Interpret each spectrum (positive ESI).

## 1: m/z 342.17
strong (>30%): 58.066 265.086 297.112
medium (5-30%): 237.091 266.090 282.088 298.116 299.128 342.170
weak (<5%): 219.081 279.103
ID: [M]+ of Magnoflorine (C20H24NO4); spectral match. COc1ccc2c(c1O)-c1c(O)c(OC)cc3c1C(C2)[N+](C)(C)CC3 A positional isomer or stereoisomer could give the same spectrum. Compound class: Alkaloids and derivatives > Aporphines. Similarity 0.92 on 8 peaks. RT 101 s.
Peak formulas, by exact mass: 58.066 = C3H8N+ dimethyliminium | 237.091 = C16H13O2+ (C4H11NO2 lost) | 265.086 = C17H13O3+ (C3H11NO lost) | 279.103 = C18H15O3+ (C2H9NO lost) | 282.088 = C17H14O4+• | 297.112 = C18H17O4+ (C2H7N lost) | 299.128 = C18H19O4+ (C2H5N lost) | 342.170 = C20H24NO4+ precursor

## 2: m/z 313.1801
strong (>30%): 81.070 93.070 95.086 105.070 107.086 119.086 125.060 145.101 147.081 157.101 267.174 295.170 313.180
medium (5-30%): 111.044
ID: No confident match or formula. RT 176 s.

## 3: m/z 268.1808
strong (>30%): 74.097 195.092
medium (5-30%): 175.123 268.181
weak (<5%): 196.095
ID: No confident match or formula. RT 176 s.

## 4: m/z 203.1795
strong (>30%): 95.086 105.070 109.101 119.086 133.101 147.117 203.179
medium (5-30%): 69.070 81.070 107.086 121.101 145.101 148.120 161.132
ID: No confident match or formula. RT 201 s.

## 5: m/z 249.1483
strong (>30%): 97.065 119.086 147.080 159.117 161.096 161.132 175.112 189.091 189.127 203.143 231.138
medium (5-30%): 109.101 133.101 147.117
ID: Tentative: Terrecyclic Acid (C15H20O3, [M+H]+), C=C1C(=O)CC2C3CCC(C(=O)O)C12CC3(C)C, or a close isomer. Class: Prenol lipids. RT 226 s.
Peak formulas, by exact mass: 119.086 = C9H11+ (C6H10O3 lost) | 147.080 = C10H11O+ (C5H10O2 lost) | 161.096 = C11H13O+ (C4H8O2 lost) | 161.132 = C12H17+ (C3H4O3 lost) | 175.112 = C12H15O+ (C3H6O2 lost) | 189.127 = C13H17O+ (C2H4O2 lost) | 203.143 = C14H19O+ (CH2O2 lost) | 231.138 = C15H19O2+ (H2O lost)

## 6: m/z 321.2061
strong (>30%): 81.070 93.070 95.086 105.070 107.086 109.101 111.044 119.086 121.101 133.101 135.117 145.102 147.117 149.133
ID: C19H28O4, [M+H]+: 3-HYDROXY-4-(SUCCIN-2-YL)-CARYOLANE delta-LACTONE or an isomer (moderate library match). CC1(C)CC2C1CCC1(C)CCC3C(C(=O)O)CC(=O)OC32C1. RT 228 s.
Peak formulas, by exact mass: 81.070 = C6H9+ | 93.070 = C7H9+ | 95.086 = C7H11+ | 105.070 = C8H9+ | 107.086 = C8H11+ | 109.101 = C8H13+ | 119.086 = C9H11+

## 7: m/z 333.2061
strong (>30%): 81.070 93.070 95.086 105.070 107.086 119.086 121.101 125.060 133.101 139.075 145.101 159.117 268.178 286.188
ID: Formula C20H28O4, ion [M+H]+. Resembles pinusolidic acid (C=C1CCC2C(C)(C(=O)O)CCCC2(C)C1CCC1=CCOC1=O) but not peak for peak; possibly an isomer. Class: Lipids and lipid-like molecules > Prenol lipids. RT 228 s.
Peak formulas, by exact mass: 81.070 = C6H9+ | 93.070 = C7H9+ | 95.086 = C7H11+ | 105.070 = C8H9+ | 107.086 = C8H11+ | 119.086 = C9H11+ | 125.060 = C7H9O2+ | 139.075 = C8H11O2+ (C12H18O2 lost)

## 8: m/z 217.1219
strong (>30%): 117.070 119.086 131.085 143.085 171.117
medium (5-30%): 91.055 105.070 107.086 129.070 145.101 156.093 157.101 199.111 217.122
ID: No annotation. RT 267 s.

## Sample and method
Organism or sample type: Euphorbiaceae
Acquired on: Q-Exactive Plus
Preparation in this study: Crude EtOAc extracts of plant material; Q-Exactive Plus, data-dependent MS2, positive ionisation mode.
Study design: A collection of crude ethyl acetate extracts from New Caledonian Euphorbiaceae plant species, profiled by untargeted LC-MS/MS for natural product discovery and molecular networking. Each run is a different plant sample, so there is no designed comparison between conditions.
Extract: ethyl acetate
Method: Q-Exactive Plus, ddMS2, positive mode
Setting: New Caledonia
Material: plant crude extract
Data set: New Caledonian Euphorbiaceae part1
Keywords: euphorbiaceae, new-caledonia
Accession: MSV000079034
